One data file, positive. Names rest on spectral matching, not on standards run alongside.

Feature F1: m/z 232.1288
72.0814 6 C4H10N+
84.0448 9 C4H6NO+
86.0605 32 C4H8NO+
88.0760 7 C4H10NO+
90.0553 13 C3H8NO2+
101.0598 9 C5H9O2+
118.0863 8 C5H12NO2+
130.0497 8 C5H8NO3+
132.0766 39 C4H10N3O2+
170.0810 8 C8H12NO3+
187.1072 7 C8H15N2O3+
191.9344 8
198.0751 5
200.1026 88 C8H14N3O3+
201.1060 8
209.9443 5
214.1178 8
232.1286 100 C9H18N3O4+ (precursor)
Assignment: The ion is C9H18N3O4+. Confidence 0.91. Observed at 26 s.

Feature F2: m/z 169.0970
72.0449 11 C3H6NO+
81.0704 15 C6H9+
89.0713 11 C3H9N2O+
100.1123 36
109.0649 26 C7H9O+
111.0442 9 C6H7O2+
111.0807 11 C7H11O+
121.0760 16 C7H9N2+
124.0756 10 C7H10NO+
124.1121 12
125.0708 12 C6H9N2O+
125.1074 12 C7H13N2+
128.0193 21
146.0295 18
151.0864 100 C8H11N2O+
152.0702 10 C8H10NO2+
152.0897 10
169.0968 42 C8H13N2O2+ (precursor)
Assignment: The ion is C8H13N2O2+. Confidence 0.99. Observed at 33 s.

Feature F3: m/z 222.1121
56.0502 14 C3H6N+
74.0242 9 C2H4NO2+
100.0395 6 C4H6NO2+ (piece *CC1CNC(=O)O1)
105.0701 7 C8H9+ (piece *c1cc(C)cc(C)c1)
113.9637 6
119.0855 8 C9H11+
123.0804 19 C8H11O+ (piece *Oc1cc(C)cc(C)c1)
133.1010 25 C10H13+
135.0802 33 C9H11O+ (piece *COc1cc(C)cc(C)c1)
136.0835 3
141.9584 6
143.0852 7 C11H11+
146.0723 9
149.0959 8 C10H13O+
155.9744 4
161.0957 100 C11H13O+
162.0990 14
200.9720 3
Assignment: [M+H]+ of Metaxalone (C12H15NO3); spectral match. Cc1cc(C)cc(OCC2CNC(=O)O2)c1. Class: Phenol ethers. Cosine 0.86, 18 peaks. Observed at 232 s.

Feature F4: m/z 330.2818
57.0706 5 C4H9+
72.9752 4
75.0268 100 C3H7S+
92.0534 13 C3H10NS+
122.1484 4
144.1721 4
149.0598 8
176.8941 5
184.8889 6
282.2789 17 C18H36NO+
Assignment: C19H40NOS+; most likely C19H39NOS as [M+H]+. No structure assigned. Confidence 0.96. Observed at 420 s.

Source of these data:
Organism or sample type: Homo sapiens
Mass spectrometer: Q Exactive
Study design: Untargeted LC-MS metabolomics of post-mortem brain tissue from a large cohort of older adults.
Sample: material: brain tissue
Data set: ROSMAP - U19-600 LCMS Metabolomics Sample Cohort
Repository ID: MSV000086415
